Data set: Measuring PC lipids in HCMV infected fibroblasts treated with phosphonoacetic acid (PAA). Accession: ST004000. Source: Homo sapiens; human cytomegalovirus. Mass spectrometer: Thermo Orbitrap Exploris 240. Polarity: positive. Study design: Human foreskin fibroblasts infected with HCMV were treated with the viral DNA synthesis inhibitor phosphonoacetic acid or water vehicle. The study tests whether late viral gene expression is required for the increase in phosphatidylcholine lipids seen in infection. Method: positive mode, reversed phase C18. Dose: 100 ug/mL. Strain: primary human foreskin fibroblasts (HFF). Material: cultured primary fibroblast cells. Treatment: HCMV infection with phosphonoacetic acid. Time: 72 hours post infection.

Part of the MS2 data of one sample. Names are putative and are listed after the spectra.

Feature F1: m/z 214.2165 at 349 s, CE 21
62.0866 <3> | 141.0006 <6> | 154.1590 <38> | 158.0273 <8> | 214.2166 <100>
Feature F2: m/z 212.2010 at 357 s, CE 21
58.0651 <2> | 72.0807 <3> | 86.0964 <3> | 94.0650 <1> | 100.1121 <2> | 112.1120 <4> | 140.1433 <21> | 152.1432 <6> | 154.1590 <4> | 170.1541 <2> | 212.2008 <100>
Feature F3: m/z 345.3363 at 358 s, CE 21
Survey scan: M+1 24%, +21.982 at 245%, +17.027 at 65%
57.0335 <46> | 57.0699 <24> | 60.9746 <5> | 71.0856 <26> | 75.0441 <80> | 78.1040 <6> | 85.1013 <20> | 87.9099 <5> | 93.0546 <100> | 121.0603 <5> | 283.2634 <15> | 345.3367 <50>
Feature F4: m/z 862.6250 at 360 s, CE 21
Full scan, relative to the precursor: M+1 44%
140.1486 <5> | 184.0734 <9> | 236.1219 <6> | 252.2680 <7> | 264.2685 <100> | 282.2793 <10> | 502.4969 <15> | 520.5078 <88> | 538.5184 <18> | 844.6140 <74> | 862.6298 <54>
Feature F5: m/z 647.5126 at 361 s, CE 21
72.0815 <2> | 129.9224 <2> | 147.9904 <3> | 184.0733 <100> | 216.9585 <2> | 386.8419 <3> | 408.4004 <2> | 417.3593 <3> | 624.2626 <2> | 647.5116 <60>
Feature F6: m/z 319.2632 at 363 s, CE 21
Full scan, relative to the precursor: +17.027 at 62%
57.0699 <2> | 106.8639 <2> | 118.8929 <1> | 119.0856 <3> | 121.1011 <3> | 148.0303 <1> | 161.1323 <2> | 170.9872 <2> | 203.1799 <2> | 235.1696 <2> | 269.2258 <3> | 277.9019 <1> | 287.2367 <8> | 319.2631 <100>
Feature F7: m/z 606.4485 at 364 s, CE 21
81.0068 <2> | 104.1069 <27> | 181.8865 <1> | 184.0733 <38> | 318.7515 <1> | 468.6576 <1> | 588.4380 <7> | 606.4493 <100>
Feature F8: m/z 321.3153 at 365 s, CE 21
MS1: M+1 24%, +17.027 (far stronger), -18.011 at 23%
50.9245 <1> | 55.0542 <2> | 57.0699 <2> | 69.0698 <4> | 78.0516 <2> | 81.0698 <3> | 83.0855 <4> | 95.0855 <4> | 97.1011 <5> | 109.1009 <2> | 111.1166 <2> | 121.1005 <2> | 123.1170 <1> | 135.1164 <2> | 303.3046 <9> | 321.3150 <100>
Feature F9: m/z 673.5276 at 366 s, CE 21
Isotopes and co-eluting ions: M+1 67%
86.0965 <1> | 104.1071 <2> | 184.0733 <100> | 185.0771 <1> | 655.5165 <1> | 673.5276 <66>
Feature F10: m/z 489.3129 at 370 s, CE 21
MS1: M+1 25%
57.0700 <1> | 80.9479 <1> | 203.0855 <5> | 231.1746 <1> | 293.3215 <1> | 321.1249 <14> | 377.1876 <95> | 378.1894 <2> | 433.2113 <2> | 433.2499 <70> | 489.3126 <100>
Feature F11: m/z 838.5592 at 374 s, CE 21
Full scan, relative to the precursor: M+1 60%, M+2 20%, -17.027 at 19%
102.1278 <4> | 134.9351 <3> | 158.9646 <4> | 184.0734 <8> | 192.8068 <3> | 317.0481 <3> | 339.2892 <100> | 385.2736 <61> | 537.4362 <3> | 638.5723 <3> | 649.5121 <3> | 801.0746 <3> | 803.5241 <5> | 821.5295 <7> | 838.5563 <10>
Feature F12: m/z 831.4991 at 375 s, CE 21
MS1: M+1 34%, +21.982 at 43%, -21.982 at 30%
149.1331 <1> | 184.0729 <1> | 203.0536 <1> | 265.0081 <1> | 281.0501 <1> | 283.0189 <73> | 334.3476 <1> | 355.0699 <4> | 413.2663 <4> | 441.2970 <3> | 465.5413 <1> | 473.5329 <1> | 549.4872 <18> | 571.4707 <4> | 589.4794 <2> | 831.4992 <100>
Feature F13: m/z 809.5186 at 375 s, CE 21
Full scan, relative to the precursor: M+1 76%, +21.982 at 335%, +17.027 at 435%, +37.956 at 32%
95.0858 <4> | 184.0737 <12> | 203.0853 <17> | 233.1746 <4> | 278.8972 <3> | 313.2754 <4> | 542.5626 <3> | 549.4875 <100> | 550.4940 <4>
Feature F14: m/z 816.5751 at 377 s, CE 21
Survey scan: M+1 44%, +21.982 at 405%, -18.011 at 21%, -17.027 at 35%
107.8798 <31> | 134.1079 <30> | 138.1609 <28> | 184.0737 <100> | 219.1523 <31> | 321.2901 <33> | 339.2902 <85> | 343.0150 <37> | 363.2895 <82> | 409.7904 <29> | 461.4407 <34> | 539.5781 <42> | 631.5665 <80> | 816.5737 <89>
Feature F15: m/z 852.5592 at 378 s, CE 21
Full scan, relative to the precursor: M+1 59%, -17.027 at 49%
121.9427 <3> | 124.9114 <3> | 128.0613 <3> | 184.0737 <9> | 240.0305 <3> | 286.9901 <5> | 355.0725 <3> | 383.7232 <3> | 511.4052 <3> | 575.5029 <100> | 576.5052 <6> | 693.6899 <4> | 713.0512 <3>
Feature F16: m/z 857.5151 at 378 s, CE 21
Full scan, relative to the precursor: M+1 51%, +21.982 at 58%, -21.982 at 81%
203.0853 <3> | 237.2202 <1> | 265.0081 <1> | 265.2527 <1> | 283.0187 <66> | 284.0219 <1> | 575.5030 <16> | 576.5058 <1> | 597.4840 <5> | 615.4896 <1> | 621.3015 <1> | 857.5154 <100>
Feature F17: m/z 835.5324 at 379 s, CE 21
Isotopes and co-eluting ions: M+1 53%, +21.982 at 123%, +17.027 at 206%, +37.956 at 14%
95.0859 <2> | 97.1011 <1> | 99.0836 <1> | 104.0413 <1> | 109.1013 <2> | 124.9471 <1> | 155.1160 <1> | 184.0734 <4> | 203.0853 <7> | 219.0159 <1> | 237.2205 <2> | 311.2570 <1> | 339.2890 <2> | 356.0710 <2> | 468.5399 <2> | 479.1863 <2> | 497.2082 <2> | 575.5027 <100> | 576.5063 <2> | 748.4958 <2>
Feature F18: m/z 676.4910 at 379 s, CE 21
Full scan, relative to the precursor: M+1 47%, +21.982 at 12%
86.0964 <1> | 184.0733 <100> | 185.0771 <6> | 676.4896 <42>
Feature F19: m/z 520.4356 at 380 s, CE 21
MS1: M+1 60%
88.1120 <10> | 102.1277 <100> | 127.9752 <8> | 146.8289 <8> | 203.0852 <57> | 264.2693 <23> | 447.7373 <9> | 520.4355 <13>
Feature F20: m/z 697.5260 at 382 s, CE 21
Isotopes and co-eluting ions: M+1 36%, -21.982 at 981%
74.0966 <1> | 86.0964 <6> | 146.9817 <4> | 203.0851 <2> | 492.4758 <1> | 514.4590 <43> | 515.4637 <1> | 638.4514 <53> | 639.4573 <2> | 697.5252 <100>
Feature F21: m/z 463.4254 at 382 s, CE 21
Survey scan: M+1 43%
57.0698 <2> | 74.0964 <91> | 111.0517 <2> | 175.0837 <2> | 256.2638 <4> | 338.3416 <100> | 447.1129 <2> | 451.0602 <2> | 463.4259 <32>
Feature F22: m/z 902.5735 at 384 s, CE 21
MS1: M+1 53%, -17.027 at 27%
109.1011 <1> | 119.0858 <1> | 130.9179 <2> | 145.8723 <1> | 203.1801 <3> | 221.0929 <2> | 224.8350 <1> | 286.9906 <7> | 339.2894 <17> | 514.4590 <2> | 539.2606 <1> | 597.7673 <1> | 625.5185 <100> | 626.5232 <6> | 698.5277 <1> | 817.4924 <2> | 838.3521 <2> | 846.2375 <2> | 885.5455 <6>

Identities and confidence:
F1 (214.2165): C13H28NO+; most likely C13H27NO as [M+H]+. No structure assigned.
Peak assignments: 214.2166 C13H28NO+ (precursor) | 154.1590 C10H20N+
F2 (212.2010): Composition C13H26NO+; not identified further.
Peak assignments: 212.2008 C13H26NO+ (precursor) | 170.1541 C10H20NO+ | 154.1590 C10H20N+ | 152.1432 C10H18N+ | 140.1433 C9H18N+ | 112.1120 C7H14N+ | 100.1121 C6H14N+ | 94.0650 C6H8N+ | 86.0964 C5H12N+ | 72.0807 C4H10N+ | 58.0651 C3H8N+
F3 (345.3363): C21H44O3, seen as [M+H]+: MG O-18:0.
Peak assignments: 345.3367 C21H45O3+ (precursor) | 93.0546 C3H9O3+ | 85.1013 C6H13+ | 75.0441 C3H7O2+ | 71.0856 C5H11+ | 57.0699 C4H9+ | 57.0335 C3H5O+
F4 (862.6250): C46H88NO13+; most likely C46H87NO13 as [M+H]+. No structure assigned. Class: Sphingolipids.
Peak assignments: 862.6298 C46H88NO13+ (precursor) | 844.6140 C46H86NO12+ | 538.5184 C34H68NO3+ | 520.5078 C34H66NO2+ | 502.4969 C34H64NO+ | 282.2793 C18H36NO+ | 264.2685 C18H34N+ | 252.2680 C17H34N+
F5 (647.5126): sphingomyelin; SM 30:1;O2; C35H71N2O6P; [M+H]+. Sum composition; the individual chains are not resolved.
Peak assignments: 647.5116 C35H72N2O6P+ (precursor) | 184.0733 C5H15NO4P+
F6 (319.2632): Best ion formula, uncertain: C21H35O2+.
Peak assignments: 319.2631 C21H35O2+ (precursor) | 287.2367 C20H31O+ | 269.2258 C20H29+ | 235.1696 C15H23O2+ | 203.1799 C15H23+ | 161.1323 C12H17+ | 121.1011 C9H13+ | 119.0856 C9H11+ | 57.0699 C4H9+
F7 (606.4485): Level 3: LPC 24:1 | C32H64NO7P | [M+H]+. The chain is known only by its carbons and double bonds.
Peak assignments: 606.4493 C32H65NO7P+ (precursor) | 588.4380 C32H63NO6P+ | 184.0733 C5H15NO4P+ | 104.1069 C5H14NO+
F8 (321.3153): Composition C22H41O+; not identified further.
Peak assignments: 321.3150 C22H41O+ (precursor) | 303.3046 C22H39+ | 135.1164 C10H15+ | 123.1170 C9H15+ | 121.1005 C9H13+ | 111.1166 C8H15+ | 109.1009 C8H13+ | 97.1011 C7H13+ | 95.0855 C7H11+ | 83.0855 C6H11+ | 81.0698 C6H9+ | 69.0698 C5H9+ | 57.0699 C4H9+ | 55.0542 C4H7+
F9 (673.5276): Level 3: SM 32:2;O2 | C37H73N2O6P | [M+H]+.
Peak assignments: 673.5276 C37H74N2O6P+ (precursor) | 184.0733 C5H15NO4P+
F10 (489.3129): C29H46O4P+; most likely C29H45O4P as [M+H]+. No structure assigned.
Ranked candidates for C29H45O4P [M+H]+: bis(2,4-ditert-butylphenyl) methyl phosphate, COP(=O)(Oc1ccc(C(C)(C)C)cc1C(C)(C)C)Oc1ccc(C(C)(C)C)cc1C(C)(C)C, p=0.21 | not listed, p=0.79
Peak assignments: 489.3126 C29H46O4P+ (precursor) | 433.2499 C25H38O4P+ | 377.1876 C21H30O4P+ | 321.1249 C17H22O4P+ | 203.0855 C16H11+
F11 (838.5592): Best ion formula, uncertain: C46H81NO10P+.
Peak assignments: 838.5563 C46H81NO10P+ (precursor) | 803.5241 C46H76O9P+ | 385.2736 C25H37O3+ | 339.2892 C21H39O3+ | 184.0734 C5H15NO4P+
F12 (831.4991): C41H77NaO13P+; most likely C41H77O13P as [M+Na]+. No structure assigned.
Peak assignments: 831.4992 C41H77NaO13P+ (precursor) | 549.4872 C35H65O4+ | 283.0189 C6H13NaO9P+
F13 (809.5186): C41H78O13P+; most likely C41H77O13P as [M+H]+. No structure assigned.
Peak assignments: 549.4875 C35H65O4+ | 203.0853 C16H11+ | 184.0737 C9H12O4+•
F14 (816.5751): PS 38:2, C44H82NO10P, [M+H]+; phosphatidylserine by its class-specific fragments. Sum composition; the individual chains are not resolved.
Peak assignments: 816.5737 C44H83NO10P+ (precursor) | 631.5665 C41H75O4+ | 363.2895 C23H39O3+ | 339.2902 C21H39O3+
F15 (852.5592): Fragments are those of a phosphatidylinositol. Mass fits PI 34:2, C43H79O13P, as [M+NH4]+. Sum composition; the individual chains are not resolved.
Peak assignments: 575.5029 C37H67O4+
F16 (857.5151): C43H79NaO13P+; most likely C43H79O13P as [M+Na]+. No structure assigned. Class: Glycerophospholipids.
Peak assignments: 857.5154 C43H79NaO13P+ (precursor) | 575.5030 C37H67O4+ | 283.0187 C6H13NaO9P+ | 203.0853 C16H11+
F17 (835.5324): C43H80O13P+; most likely C43H79O13P as [M+H]+. No structure assigned.
Peak assignments: 575.5027 C37H67O4+ | 203.0853 C16H11+
F18 (676.4910): Lipid PC 28:1 (C36H70NO8P, [M+H]+); chains and positions are not fixed.
Peak assignments: 676.4896 C36H71NO8P+ (precursor) | 184.0733 C5H15NO4P+
F19 (520.4356): Level 4: C32H58NO4+.
Peak assignments: 520.4355 C32H58NO4+ (precursor) | 264.2693 C18H34N+ | 102.1277 C6H16N+ | 88.1120 C5H14N+
F20 (697.5260): Lipid SM 32:1;O2 (C37H75N2O6P, [M+Na]+); chains and positions are not fixed.
Peak assignments: 697.5252 C37H75N2NaO6P+ (precursor) | 638.4514 C34H66NNaO6P+ | 514.4590 C32H61NNaO2+ | 203.0851 C16H11+ | 146.9817 C2H5NaO4P+ | 86.0964 C5H12N+
F21 (463.4254): Composition C29H55N2O2+; not identified further.
Ranked candidates for C29H54N2O2 [M+H]+: N-cyclohexyl-N-(cyclohexylcarbamoyl)hexadecanamide, CCCCCCCCCCCCCCCC(=O)N(C(=O)NC1CCCCC1)C1CCCCC1, p=0.27 | not listed, p=0.73
Peak assignments: 463.4259 C29H55N2O2+ (precursor) | 338.3416 C22H44NO+ | 74.0964 C4H12N+
F22 (902.5735): phosphatidylinositol; PI 38:5; C47H81O13P; [M+NH4]+. Sum composition; the individual chains are not resolved.
Peak assignments: 625.5185 C41H69O4+ | 339.2894 C21H39O3+
